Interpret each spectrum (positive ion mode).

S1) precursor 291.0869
123.0434 67 C7H7O2+
139.0389 100 C7H7O3+
140.0433 6
147.0416 7
161.0584 8 C10H9O2+
165.0537 30 C9H9O3+
169.0503 5
207.0630 20
273.0683 6
291.0868 37 C15H15O6+ precursor
-> C15H14O6, seen as [M+H]+. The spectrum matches epicatechin, Oc1cc(O)c2c(c1)OC(c1ccc(O)c(O)c1)C(O)C2 (MSI level 2). Ambiguous: 3`,4,4`,5,7-Pentahydroxyflavan (Oc1cc(O)c2c(c1)OC(c1ccc(O)c(O)c1)CC2O) fits too. Belongs to Phenylpropanoids and polyketides / Flavonoids. Eluted at 1.6 min.

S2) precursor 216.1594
86.0443 11
86.0606 34 C4H8NO+
96.0869 8
97.0648 9 C6H9O+
139.0721 15
173.0643 9
181.0738 8
181.1125 9
198.1474 74 C11H20NO2+
216.1586 100 C11H22NO3+ precursor
-> Composition C11H22NO3+; not identified further. Eluted at 2.0 min.

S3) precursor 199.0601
93.0697 7
95.0474 8
123.0440 10 C7H7O2+
125.0224 16 C6H5O3+
140.0464 100 C7H8O3+•
155.0702 54 C8H11O3+
181.0487 10 C9H9O4+
183.1437 6
191.0733 6
199.0599 32 C9H11O5+ precursor
-> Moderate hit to Syringic acid, C(=O)(O)c1cc(OC)c(O)c(OC)c1; C9H10O5 as [M+H]+. The formula is firmer than the structure. Belongs to Benzenoids > Benzene and substituted derivatives. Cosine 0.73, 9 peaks. Eluted at 2.0 min.

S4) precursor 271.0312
108.0432 22 C6H6NO+
116.0298 8
143.1024 6
156.0100 100 C6H6NO2S+
157.0133 11
211.0751 9
235.0976 6
237.1085 7
269.1342 6
271.0302 28 C9H11N4O2S2+ precursor
-> C9H10N4O2S2, seen as [M+H]+; assigned to sulfamethizole, Cc1nnc(NS(=O)(=O)c2ccc(N)cc2)s1. Likely class: Benzene and substituted derivatives. Eluted at 2.1 min.
Candidates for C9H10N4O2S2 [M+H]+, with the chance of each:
- sulfamethizole, Cc1nnc(NS(=O)(=O)c2ccc(N)cc2)s1 (1.00)
- other (0.00)

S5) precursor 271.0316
108.0424 11 C4H4N4+•
116.0266 5 C3H6N3S+
156.0106 100 C6H6NO2S+
157.0153 10
158.0063 2
269.1362 3
271.0316 48 C9H11N4O2S2+ precursor
-> Putatively sulfamethizole (C9H10N4O2S2, [M+H]+): Cc1nnc(NS(=O)(=O)c2ccc(N)cc2)s1. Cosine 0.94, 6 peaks. Eluted at 2.1 min.

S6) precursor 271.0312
92.0468 4
108.0433 24 C6H6NO+
116.0280 2 C3H6N3S+
156.0103 100 C6H6NO2S+
157.0128 9
158.0071 6
271.0305 55 C9H11N4O2S2+ precursor
-> C9H10N4O2S2, seen as [M+H]+. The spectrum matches sulfamethizole, Cc1nnc(NS(=O)(=O)c2ccc(N)cc2)s1 (MSI level 2). (Benzenoids > Benzene and substituted derivatives). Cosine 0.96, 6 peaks. Eluted at 2.1 min.

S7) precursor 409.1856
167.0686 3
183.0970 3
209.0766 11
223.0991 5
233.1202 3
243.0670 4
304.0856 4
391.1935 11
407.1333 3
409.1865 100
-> No annotation. Eluted at 2.1 min.

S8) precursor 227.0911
121.0663 4
140.0459 21 C7H8O3+•
155.0687 46 C8H11O3+
156.0723 4
163.9395 6
181.0479 91 C9H9O4+
182.0547 10
182.0899 4
209.0795 20 C11H13O4+
227.0904 100 C11H15O5+ precursor
-> C11H15O5+; most likely C11H14O5 as [M+H]+. No structure assigned. Likely class: Organooxygen compounds. Eluted at 2.1 min.
Candidates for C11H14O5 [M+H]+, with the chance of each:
- COc1cc(C(=O)CCO)cc(OC)c1O (0.33)
- 3-hydroxy-1-(2-hydroxy-4,5-dimethoxyphenyl)propan-1-one, COc1cc(O)c(C(=O)CCO)cc1OC (0.15)
- 3-hydroxy-1-(3-hydroxy-4,5-dimethoxyphenyl)propan-1-one, COc1cc(C(=O)CCO)cc(O)c1OC (0.06)
- 3-hydroxy-1-(2-hydroxy-4,6-dimethoxyphenyl)propan-1-one, COc1cc(O)c(C(=O)CCO)c(OC)c1 (0.03)
- other (0.43)

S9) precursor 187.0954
79.0540 17 C6H7+
81.0696 11 C6H9+
95.0860 10 C7H11+
109.0626 9
123.0794 100 C8H11O+
141.0923 30
151.0779 41
169.0856 67 C9H13O3+
171.0662 8
187.0959 73 C9H15O4+ precursor
-> C9H15O4+; most likely C9H14O4 as [M+H]+. No structure assigned. Eluted at 2.1 min.
Candidates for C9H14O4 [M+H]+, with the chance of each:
- 3-(7-oxooxepan-2-yl)propanoic acid, O=C(O)CCC1CCCCC(=O)O1 (0.06)
- other (0.94)

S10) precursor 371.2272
89.0601 100 C4H9O2+
133.0854 89 C6H13O3+
153.0894 13 C9H13O2+
177.1122 65 C8H17O4+
221.1369 15 C10H21O5+
323.1054 11
327.2040 13
369.1277 24
369.1626 13
371.2256 98 C16H35O9+ precursor
-> Composition C16H35O9+; not identified further. Eluted at 2.2 min.

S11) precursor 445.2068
147.0791 3
175.0755 3
187.1111 2 C13H15O+
193.0848 7 C11H13O3+
199.1106 3 C14H15O+
217.1217 4 C14H17O2+
229.1235 2
247.1321 22 C15H19O3+
265.1430 100 C15H21O4+
266.1467 11
-> C21H32O10, [M+H]+, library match (level 2). SMILES CC(C=CC1(O)C2(C)COC1(C)CC(OC1OC(CO)C(O)C(O)C1O)C2)=CC(=O)O No standard was run, so an isomer is possible. Belongs to Lipids and lipid-like molecules > Prenol lipids. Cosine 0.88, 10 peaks. Eluted at 2.3 min.

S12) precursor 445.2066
175.0737 3
187.1105 4 C13H15O+
193.0855 8 C11H13O3+
199.1110 3 C14H15O+
217.1213 4 C14H17O2+
229.1219 3 C15H17O2+
247.1328 18 C15H19O3+
248.1340 3
265.1430 100 C15H21O4+
266.1462 14
-> [M+H]+ of C21H32O10; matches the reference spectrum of OC(=O)C=C(C)C=CC1(O)C2(C)COC1(C)CC(OC1OC(CO)C(O)C(O)C1O)C2. Stereochemistry is not determined. Compound class: Prenol lipids. Eluted at 2.3 min.

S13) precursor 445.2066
159.0792 3 C11H11O+
175.0735 5
187.1102 4 C13H15O+
193.0848 9 C11H13O3+
199.1118 4 C14H15O+
211.1102 3 C15H15O+
217.1214 5 C14H17O2+
247.1320 17 C15H19O3+
265.1427 100 C15H21O4+
266.1458 12
-> C21H32O10, [M+H]+, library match (level 2). SMILES CC(C=CC1(O)C2(C)COC1(C)CC(OC1OC(CO)C(O)C(O)C1O)C2)=CC(=O)O A positional isomer or stereoisomer could give the same spectrum. Belongs to Lipids and lipid-like molecules > Prenol lipids. Eluted at 2.3 min.

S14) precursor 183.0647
95.0489 33 C6H7O+
123.0437 74 C7H7O2+
124.0466 4
125.0587 6 C7H9O2+
139.0349 4
140.0458 13 C7H8O3+•
153.0574 9
154.0624 3
155.0692 100 C8H11O3+
183.0647 92 C9H11O4+ precursor
-> C9H11O4+; most likely C9H10O4 as [M+H]+. No structure assigned. Eluted at 2.4 min.
Candidates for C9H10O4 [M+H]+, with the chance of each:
- Syringaldehyde, COc1cc(C=O)cc(OC)c1O (0.28)
- 5-hydroxy-2,4-dimethoxybenzaldehyde, COc1cc(OC)c(C=O)cc1O (0.03)
- 4-hydroxy-2,5-dimethoxybenzaldehyde, COc1cc(C=O)c(OC)cc1O (0.03)
- other (0.66)

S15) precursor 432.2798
89.0591 22 C4H9O2+
133.0848 14 C6H13O3+
177.1114 21 C8H17O4+
211.0960 11 C11H15O4+
221.1382 9 C10H21O5+
327.1792 9
415.2526 100 C18H39O10+
416.2592 24
430.2223 8
432.2807 41 C18H42NO10+ precursor
-> Composition C18H42NO10+; not identified further. Another ion of the same compound would help confirm this. Eluted at 2.4 min.

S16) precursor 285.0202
92.0490 4 C6H6N+
108.0438 14 C6H6NO+
130.0155 4
156.0106 100 C6H6NO2S+
157.0137 6
283.1503 12
285.0197 49 C10H10ClN4O2S+ precursor
-> C10H9ClN4O2S, seen as [M+H]+; assigned to Sulfachloropyridazine, Nc1ccc(S(=O)(=O)Nc2ccc(Cl)nn2)cc1. Likely class: Benzene and substituted derivatives. Eluted at 2.4 min.
Candidates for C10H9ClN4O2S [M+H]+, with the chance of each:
- Sulfachloropyridazine, Nc1ccc(S(=O)(=O)Nc2ccc(Cl)nn2)cc1 (0.90)
- Sulfaclozine, Nc1ccc(S(=O)(=O)Nc2cncc(Cl)n2)cc1 (0.04)
- other (0.06)

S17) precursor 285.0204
92.0485 4
108.0434 14 C6H6NO+
130.0156 4 C4H5ClN3+
156.0105 100 C6H6NO2S+
157.0139 7
283.1496 5
285.0202 50 C10H10ClN4O2S+ precursor
-> C10H9ClN4O2S, seen as [M+H]+; assigned to Sulfachloropyridazine, Nc1ccc(S(=O)(=O)Nc2ccc(Cl)nn2)cc1. Likely class: Benzene and substituted derivatives. Eluted at 2.5 min.
Candidates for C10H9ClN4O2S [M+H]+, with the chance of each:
- Sulfachloropyridazine, Nc1ccc(S(=O)(=O)Nc2ccc(Cl)nn2)cc1 (0.91)
- Sulfaclozine, Nc1ccc(S(=O)(=O)Nc2cncc(Cl)n2)cc1 (0.04)
- other (0.05)

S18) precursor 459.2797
89.0595 98 C4H9O2+
97.0659 6
131.0672 6
133.0856 100 C6H13O3+
177.1110 48 C8H17O4+
178.1198 7
221.1361 28
371.2301 7
415.2531 13 C18H39O10+
459.2787 86 C20H43O11+ precursor
-> Tentative: decaethylene glycol (C20H42O11, [M+H]+), OCCOCCOCCOCCOCCOCCOCCOCCOCCOCCO, or a close isomer. Eluted at 2.5 min.

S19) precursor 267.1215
129.0695 6 C10H9+
159.0800 11 C11H11O+
171.0776 4
187.0723 9
189.0899 6 C12H13O2+
204.0779 8
219.0999 5 C13H15O3+
231.1021 6
249.1110 100 C14H17O4+
250.1140 17
-> C14H19O5+; most likely C14H18O5 as [M+H]+. No structure assigned. Eluted at 2.6 min.

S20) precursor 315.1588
131.0482 8 C9H7O+
199.0753 11 C13H11O2+
211.0740 93 C14H11O2+
212.0783 10
225.0900 23 C15H13O2+
237.0903 15 C16H13O2+
241.0874 17
279.1375 100 C19H19O2+
280.1409 25
297.1479 23 C19H21O3+
-> Composition C19H23O4+; not identified further. Eluted at 2.6 min.

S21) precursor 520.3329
89.0590 38 C4H9O2+
133.0848 39 C6H13O3+
177.1118 27 C8H17O4+
219.1023 22 C16H13N+•
233.1154 7 C14H17O3+
267.1558 12
281.1384 6 C15H21O5+
503.3054 100 C22H47O12+
504.3102 19
520.3300 66 C22H50NO12+ precursor
-> Composition C22H50NO12+; not identified further. Likely class: Organooxygen compounds. Eluted at 2.6 min.

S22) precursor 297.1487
211.0740 25 C14H11O2+
219.0787 12 C16H11O+
223.0729 10
233.0960 11 C17H13O+
237.0912 30
238.0926 10
261.1274 29 C19H17O+
279.1372 100 C19H19O2+
280.1403 23
297.1507 36 C19H21O3+ precursor
-> C19H21O3+; most likely C19H20O3 as [M+H]+. No structure assigned. Eluted at 2.7 min.

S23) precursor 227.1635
109.1003 82 C8H13+
123.0797 26 C8H11O+
127.0754 15 C7H11O2+
127.1110 100 C8H15O+
149.1316 12 C11H17+
151.1121 35 C10H15O+
169.1244 12
191.1427 18 C13H19O+
209.1533 92 C13H21O2+
227.1643 50 C13H23O3+ precursor
-> Composition C13H23O3+; not identified further. Eluted at 2.8 min.

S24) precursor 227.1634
109.1002 47 C8H13+
123.0800 22 C8H11O+
127.1107 96 C8H15O+
149.1316 14 C11H17+
151.1114 28 C10H15O+
167.1419 13 C11H19O+
169.1220 12 C10H17O2+
191.1438 22
209.1522 100 C13H21O2+
227.1623 44 C13H23O3+ precursor
-> C13H23O3+; most likely C13H22O3 as [M+H]+. No structure assigned. Eluted at 2.8 min.
Candidates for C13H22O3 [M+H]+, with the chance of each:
- 6,6-dimethyl-2,5,10-undecanetrione, CC(=O)CCCC(C)(C)C(=O)CCC(C)=O (0.19)
- other (0.81)

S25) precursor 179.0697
91.0530 4 C7H7+ benzyl/tropylium
118.0387 3
119.0474 10
123.0432 3 C7H7O2+
133.0645 4 C9H9O+
136.0516 4 C8H8O2+•
146.0329 2
147.0433 32 C9H7O2+ coumaroyl acylium
161.0591 26 C10H9O2+
179.0697 100 C10H11O3+ precursor
-> [M+H]+, C10H10O3, COc1cc(C=CC=O)ccc1O, Coniferyl aldehyde [level 2]. (Benzenoids > Phenols). Eluted at 2.8 min.

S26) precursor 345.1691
122.0351 7
131.0495 6 C9H7O+
133.0629 16
137.0586 100 C8H9O2+
138.0621 6
151.0753 9 C9H11O2+
163.0739 31 C10H11O2+
181.0476 17
295.1321 16 C19H19O3+
327.1586 7 C20H23O4+
-> Level 2: Secoisolariciresinol | C20H26O6 | [M+H-H2O]+ | COc1cc(CC(CO)C(CO)Cc2ccc(O)c(OC)c2)ccc1O. Eluted at 2.8 min.

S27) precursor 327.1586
133.0640 26 C9H9O+
137.0595 87 C8H9O2+
138.0645 9
151.0751 26 C9H11O2+
163.0736 53
263.1057 9 C18H15O2+
295.1327 48 C19H19O3+
325.1671 14
325.1903 16
327.1588 100 C20H23O4+ precursor
-> Composition C20H23O4+; not identified further. Eluted at 2.8 min.
Candidates, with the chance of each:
- Secoisolariciresinol, COc1cc(CC(CO)C(CO)Cc2ccc(O)c(OC)c2)ccc1O as [M+H-2H2O]+ (0.30)
- COc1ccc2c(c1)CC(C1COc3ccc(OC)cc3C1)CO2 as [M+H]+ (0.03)
- other (0.67)

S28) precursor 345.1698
133.0637 16 C9H9O+
135.0848 8
137.0592 100 C8H9O2+
163.0746 41 C10H11O2+
181.0487 47 C9H9O4+
182.0508 9
189.0915 8
191.0327 12 C10H7O4+
295.1334 14
327.1584 20 C20H23O4+
-> Composition C20H25O5+; not identified further. Eluted at 2.8 min.

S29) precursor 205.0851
115.0540 15 C9H7+
117.0689 10 C9H9+
145.0649 61 C10H9O+
147.0437 12 C9H7O2+
155.0653 10
173.0593 100 C11H9O2+
175.0408 9
190.0611 59 C11H10O3+•
191.0637 9
205.0854 81 C12H13O3+ precursor
-> Composition C12H13O3+; not identified further. Eluted at 2.9 min.

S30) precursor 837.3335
167.0692 45 C9H11O3+
173.0597 26 C11H9O2+
205.0850 68 C12H13O3+
217.0854 30 C13H13O3+
235.0971 35
265.1063 100 C14H17O5+
266.1089 21
330.1082 35 C18H18O6+•
401.1588 89 C22H25O7+
402.1631 25
-> Composition C44H53O16+; not identified further. Eluted at 2.9 min.

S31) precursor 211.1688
95.0845 23 C7H11+
109.1013 64 C8H13+
119.0830 23
123.1159 21 C9H15+
133.1005 32 C10H13+
135.1161 78 C10H15+
167.0673 21
175.1464 39
193.1582 100 C13H21O+
211.1686 75 C13H23O2+ precursor
-> Composition C13H23O2+; not identified further. Possibly formed in the source. Eluted at 3.0 min.

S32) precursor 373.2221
109.0999 12 C8H13+
119.0843 6 C9H11+
133.1011 6 C10H13+
135.1162 23 C10H15+
137.0957 9 C9H13O+
175.1476 13 C13H19+
193.1583 32 C13H21O+
194.1638 5
211.1685 100 C13H23O2+
212.1719 15
-> Composition C19H33O7+; not identified further. Likely class: Fatty Acyls. Eluted at 3.0 min.

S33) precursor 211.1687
95.0850 19 C7H11+
109.1001 75 C8H13+
119.0852 19
133.1015 21 C10H13+
135.1158 98 C10H15+
137.0954 24 C9H13O+
151.1468 26 C11H19+
175.1477 46 C13H19+
193.1581 100 C13H21O+
211.1685 77 C13H23O2+ precursor
-> Composition C13H23O2+; not identified further. Possibly formed in the source. Eluted at 3.0 min.

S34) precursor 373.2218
109.1004 14 C8H13+
119.0841 6 C9H11+
135.1162 29 C10H15+
136.1205 5
137.0954 5 C9H13O+
151.1468 5 C11H19+
175.1469 12 C13H19+
193.1573 37 C13H21O+
211.1690 100 C13H23O2+
212.1715 12
-> Level 2: C19H32O7 | [M+H]+ | CC1=C(CCC(C)OC2OC(CO)C(O)C(O)C2O)C(C)(C)CC(=O)C1 The isomer 3,5,5-Trimethyl-4-[3-(beta-D-glucopyranosyloxy)butyl]-2-cyclohexene-1-one (CC1=CC(=O)CC(C)(C)C1CCC(C)OC1OC(CO)C(O)C(O)C1O) fits about as well. Eluted at 3.0 min.

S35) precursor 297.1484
107.0491 70 C7H7O+
133.0636 100 C9H9O+
191.1042 15
199.0726 14
223.1124 15
237.0898 31 C16H13O2+
279.1379 62 C19H19O2+
280.1410 25
295.1480 18
297.1470 86 C19H21O3+ precursor
-> Composition C19H21O3+; not identified further. Eluted at 3.1 min.

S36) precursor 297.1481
107.0491 37 C7H7O+
125.0967 11
133.0637 100 C9H9O+
134.0667 11
177.0888 10
191.1078 16
237.0893 30 C16H13O2+
279.1395 26
295.1417 11
297.1464 35 C19H21O3+ precursor
-> Composition C19H21O3+; not identified further. Eluted at 3.1 min.

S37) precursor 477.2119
107.0484 40 C7H7O+
131.0488 24 C9H7O+
149.0569 28
157.0635 20 C11H9O+
205.0650 15
242.0944 13
279.1357 45 C19H19O2+
297.1464 100 C19H21O3+
321.1485 24
339.1595 22
-> Composition C25H33O9+; not identified further. Eluted at 3.1 min.
Candidates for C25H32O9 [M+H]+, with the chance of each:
- Norcaesalpinin D, CC(=O)OC1C(OC(C)=O)C(C)(C)C2(O)CCC3C(=O)c4ccoc4CC3C2(C)C1OC(C)=O (0.15)
- CC(=O)OC1C2C(=O)c3ccoc3CC2C2(C)C(OC(C)=O)CCC(C)(C)C2(O)C1OC(C)=O (0.05)
- COC(=O)C1c2ccoc2CC2C1C(OC(C)=O)C(OC(C)=O)C1(O)C(C)(C)CCC(=O)C21C (0.05)
- other (0.75)

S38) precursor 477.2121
107.0492 7 C7H7O+
151.0371 12
211.0748 8 C14H11O2+
223.0742 13 C15H11O2+
237.0895 15 C16H13O2+
261.1260 9 C19H17O+
279.1364 63 C19H19O2+
280.1426 10
297.1473 100 C19H21O3+
298.1527 20
-> C25H33O9+; most likely C25H32O9 as [M+H]+. No structure assigned. Eluted at 3.2 min.
